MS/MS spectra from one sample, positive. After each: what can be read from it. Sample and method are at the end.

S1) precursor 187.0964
169.0861 31 C9H13O3+ loss of H2O
151.0755 18 C9H11O2+ loss of 2 H2O
141.0910 100 C8H13O2+ loss of CH2O2
127.0754 35 C7H11O2+ loss of C2H4O2
123.0804 35 C8H11O+ loss of CH2O2 + H2O
111.0441 10
109.0649 43 C7H9O+ loss of C2H6O3
99.0805 45 C6H11O+ loss of C3H4O3
99.0441 8
97.0649 12 C6H9O+ loss of C3H6O3
95.0856 25 C7H11+ loss of C2H4O4
85.0649 5
81.0701 66 C6H9+
79.0545 7 C6H7+
Call: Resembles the [M+H]+ spectrum of Hydroxyphenyllactic acid (O=C(O)C(O)Cc1ccc(O)cc1, m/z 183.0652); the precursor differs by +H4. 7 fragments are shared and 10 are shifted. Ion C9H15O4+, neutral C9H14O4. The formula is firmer than the structure. Retention 2.4 min.

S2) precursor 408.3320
391.3071 2
291.2538 2
241.2165 5
233.1383 3
229.2164 4 C14H29O2+
195.1232 2
151.0969 2
145.0861 8 C7H13O3+
133.0862 3
109.1012 2
101.0598 100 C5H9O2+
89.0598 15
87.0442 4
85.1013 10 C6H13+
Call: C21H46NO6+; most likely C21H42O6 as [M+NH4]+. No structure assigned. Retention 10.7 min.

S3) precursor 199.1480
199.1489 70 C15H19+ precursor
171.1169 13 C13H15+ loss of C2H4
158.1540 20
157.1013 57 C12H13+ loss of C3H6
143.0856 26 C11H11+ loss of C4H8
121.1013 11 C9H13+ loss of C6H6
119.0855 13 C9H11+ loss of C6H8
109.1013 100 C8H13+ loss of C7H6
107.0857 10 C8H11+ loss of C7H8
95.0856 15 C7H11+
93.0700 16 C7H9+
91.0543 10 C7H7+
83.0858 14 C6H11+
81.0701 19 C6H9+
Call: Ion formula C15H19+; adduct and structure open. Retention 8.1 min.

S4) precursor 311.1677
311.1664 23 C17H27O3S+ precursor
266.1834 19
237.1117 16
209.1170 19 C12H17O3+
151.0754 52 C9H11O2+
149.0599 14 C9H9O2+
135.0805 100 C9H11O+
133.0648 96 C9H9O+
121.1014 6 C9H13+
107.0855 7 C8H11+
105.0699 65 C8H9+
103.0754 8 C5H11O2+
95.0855 8 C7H11+
79.0545 8 C6H7+
Call: Formula only (level 4): ion C17H27O3S+; adduct uncertain. Retention 9.5 min.

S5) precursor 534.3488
517.3193 5
327.2012 3
283.1749 3
239.1494 3
235.1540 2
221.1388 3
177.1124 20 C8H17O4+
175.0969 2
133.0860 71 C6H13O3+
131.0708 5 C6H11O3+
127.0754 2
109.0652 2
89.0598 100 C4H9O2+
87.0442 12 C4H7O2+
Call: C23H52NO12+; most likely C23H48O12 as [M+NH4]+. No structure assigned. Retention 4.7 min.
Candidates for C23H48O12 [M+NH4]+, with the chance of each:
- CC(O)COCCOCCOCCOCCOCCOCCOCCOCCOCCOCCO, p=30%
- COCCOCCOCCOCCOCCOCCOCCOCCOCCOCCOCCO, p=28%
- OCCCOCCOCCOCCOCCOCCOCCOCCOCCOCCOCCO, p=12%
- CC(CO)OCCOCCOCCOCCOCCOCCOCCOCCOCCOCCO (in silico), p=3%
- other, p=27%

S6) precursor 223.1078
223.1080 100 C11H15N2O3+ precursor
206.0807 6 C11H12NO3+ loss of NH3
205.1224 5
205.0970 23 C11H13N2O2+ loss of H2O
205.0611 10
179.0813 6 C9H11N2O2+ loss of C2H4O
177.0903 6
163.1120 7
159.1172 6
154.0866 6 C8H12NO2+ loss of C3H3NO
149.0237 11 C8H5O3+ loss of C3H10N2
136.0759 5 C8H10NO+ loss of C3H5NO2
135.0809 5 C9H11O+ loss of C2H4N2O2
110.0713 6
Call: Ion formula C11H15N2O3+; adduct and structure open. Retention 1.2 min.

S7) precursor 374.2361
356.2946 16
167.1066 12 C10H15O2+
153.0909 12 C9H13O2+
149.0599 100 C9H9O2+
147.0441 20 C9H7O2+
119.0493 33 C8H7O+
109.1015 11 C8H13+
107.0856 13 C8H11+
105.0339 13 C7H5O+
98.9842 14
95.0855 12 C7H11+
91.0544 20 C7H7+
85.0649 21 C5H9O+
81.0701 11 C6H9+
Call: Formula C19H35NO4S ([M+H]+), rings plus double bonds: 3. No structure assigned. Retention 9.6 min.

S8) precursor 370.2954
353.2330 6
352.2855 24 C21H38NO3+ loss of H2O
335.2218 7
334.2772 6
317.2112 5
277.0438 10
198.1854 4
172.1333 78 C9H18NO2+
154.1228 100 C9H16NO+
137.0962 6 C9H13O+
119.0855 4
109.1013 12
107.0856 4 C8H11+
95.0856 4 C7H11+
Call: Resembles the [M+H]+ spectrum of 3-hydroxylauroyl GABA (CCCCCCCCCC(O)CC(=O)NCCCC(=O)O, m/z 302.2326); the precursor differs by +C5H8. (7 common, 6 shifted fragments) Ion C21H40NO4+, neutral C21H39NO4. The scaffold is a hypothesis. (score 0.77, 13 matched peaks). Retention 9.2 min.

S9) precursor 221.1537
221.1543 100 C14H21O2+ precursor
203.1433 54 C14H19O+ loss of H2O
185.1323 25 C14H17+ loss of 2 H2O
161.1327 79 C12H17+ loss of C2H4O2
161.0964 29 C11H13O+ loss of C3H8O
147.0806 46 C10H11O+ loss of C4H10O
133.1013 26 C10H13+ loss of C4H8O2
119.0857 44 C9H11+
107.0856 27 C8H11+
105.0700 34 C8H9+
95.0856 21 C7H11+
95.0492 51 C6H7O+
93.0700 26 C7H9+
81.0701 21 C6H9+
Call: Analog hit: Walleminone | C=C1CC(O)C(O)C(C)C(=O)CC2C1CC2(C)C | [M+H-H2O]+ | delta -14.0157 | -CH2. (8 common, 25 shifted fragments) Ion formula C14H21O2+. The formula is firmer than the structure. Retention 10.3 min.

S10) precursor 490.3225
473.2962 7 C21H45O11+ loss of NH3
455.1464 3
437.1386 4
409.1503 3
391.1356 3
327.2006 3
283.1743 3
221.1388 3
177.1125 16 C8H17O4+
147.1016 3
133.0860 69 C6H13O3+
131.0704 4 C6H11O3+
89.0598 100 C4H9O2+
87.0442 11 C4H7O2+
Call: C21H48NO11+; most likely C21H44O11 as [M+NH4]+. No structure assigned. Retention 4.5 min.
Candidates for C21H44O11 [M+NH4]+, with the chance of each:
- COCCOCCOCCOCCOCCOCCOCCOCCOCCOCCO, p=30%
- OCCOCCOCCOCCOCCCOCCOCCOCCOCCOCCO (in silico), p=3%
- CC(O)COCCOCCOCCOCCOCCOCCOCCOCCOCCO, p=3%
- other, p=64%

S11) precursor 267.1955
249.1856 31 C16H25O2+ loss of H2O
161.0599 33
147.1171 20 C11H15+
121.1012 25 C9H13+
119.0855 21 C9H11+
113.0598 100 C6H9O2+
109.1013 31 C8H13+
107.0856 23 C8H11+
105.0700 19 C8H9+
98.9843 48
95.0856 90 C7H11+
93.0701 23 C7H9+
85.0650 42 C5H9O+
81.0701 88 C6H9+
Call: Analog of b-Caryophyllene oxide (C=C1CCC2OC2(C)CCC2C1CC2(C)C); mass difference +46.0055, +CH2O2. (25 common, 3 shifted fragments) That gives C16H26O3 ([M+H]+). The formula is firmer than the structure. Retention 10.5 min.

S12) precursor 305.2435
287.1688 4
287.1328 2
259.1325 2
245.1528 2
241.1223 2
227.1434 2
200.1646 46 C11H22NO2+
199.1125 2
159.1168 2
144.1022 2
132.1020 100 C6H14NO2+
114.0915 6 C6H12NO+
95.0857 2
88.0759 6 C4H10NO+
Call: C15H33N2O4+; most likely C15H32N2O4 as [M+H]+. No structure assigned. Likely class: Carboxylic acids and derivatives. Retention 5.9 min.

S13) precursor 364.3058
364.3015 20
347.2871 3
319.2091 5
229.2162 4 C14H29O2+
189.1122 16 C9H17O4+
171.1020 4
151.0968 3
131.0704 4
101.0598 100 C5H9O2+
95.0854 3
89.0598 16
87.0442 14 C4H7O2+
85.1013 11 C6H13+
81.0700 3
Call: C19H42NO5+; most likely C19H38O5 as [M+NH4]+. No structure assigned. Retention 10.8 min.

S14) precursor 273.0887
273.0888 16 C14H18KO3+ precursor
238.1519 5
215.0468 100 C11H12KO2+ loss of C3H6O
210.1570 4
205.0261 10 C9H10KO3+ loss of C5H8
197.0362 5 C11H10KO+ loss of C3H8O2
187.0155 92 C9H8KO2+ loss of C5H10O
175.0155 86 C8H8KO2+ loss of C6H10O
135.0805 3
117.0699 18 C9H9+
115.0542 10 C9H7+
107.0491 6 C7H7O+
98.9842 9 C2H4KO2+
95.0491 3
Call: Ion formula C14H18KO3+; adduct and structure open. This ion alone may not settle the call. Retention 7.4 min.

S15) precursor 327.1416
327.1406 100 C14H24NaO7+ precursor
173.1728 7
155.1066 8 C9H15O2+
153.0903 6 C9H13O2+
125.0958 6 C8H13O+
123.0809 7 C8H11O+
121.1007 6 C9H13+
119.0853 6 C9H11+
109.1013 7 C8H13+
107.0858 7 C8H11+
98.9843 11
95.0855 14 C7H11+
93.0700 12 C7H9+
81.0701 8 C6H9+
Call: C14H24NaO7+; most likely C14H24O7 as [M+Na]+. No structure assigned. This ion alone may not settle the call. Retention 8.7 min.

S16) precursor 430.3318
344.9771 6
248.1648 32 C15H22NO2+
168.1385 13 C10H18NO+
166.0863 10 C9H12NO2+
154.1227 100 C9H16NO+
151.1116 10 C10H15O+
150.1279 10 C10H16N+
133.1013 11 C10H13+
113.0598 6 C6H9O2+
109.1012 14 C8H13+
107.0854 12 C8H11+
95.0856 6 C7H11+
93.0700 9 C7H9+
81.0702 5 C6H9+
Call: C27H44NO3+; most likely C27H43NO3 as [M+H]+. No structure assigned. Retention 11.4 min.

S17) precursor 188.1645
170.1543 23 C10H20NO+ loss of H2O
170.1168 12
153.1275 67 C10H17O+ loss of H2O + NH3
135.1169 100 C10H15+ loss of 2 H2O + NH3
111.1169 20 C8H15+ loss of C2H7NO2
111.0805 21 C7H11O+ loss of C3H11NO
109.1013 18 C8H13+ loss of C2H9NO2
107.0856 37 C8H11+ loss of C2H11NO2
100.0757 15 C5H10NO+ loss of C5H12O
97.0649 35 C6H9O+ loss of C4H13NO
95.0856 29 C7H11+ loss of C3H11NO2
93.0700 30 C7H9+ loss of C3H13NO2
83.0857 21 C6H11+
81.0700 26 C6H9+
Call: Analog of gamma-Decalactone (CCCCCCC1CCC(=O)O1); mass difference +17.0265, +H3N. 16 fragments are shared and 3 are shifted. Ion formula C10H22NO2+. The scaffold is a hypothesis. Retention 5.2 min.

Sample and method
Source given for the study: environmental samples
MS platform: Q Exactive
Preparation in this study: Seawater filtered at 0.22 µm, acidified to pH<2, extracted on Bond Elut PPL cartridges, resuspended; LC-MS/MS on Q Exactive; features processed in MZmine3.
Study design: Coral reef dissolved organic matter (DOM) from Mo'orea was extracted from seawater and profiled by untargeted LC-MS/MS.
Setting: coral reef, Mo'orea
Material: seawater DOM (PPL extract)
Method: Q Exactive LC-MS/MS, PPL extract
Title: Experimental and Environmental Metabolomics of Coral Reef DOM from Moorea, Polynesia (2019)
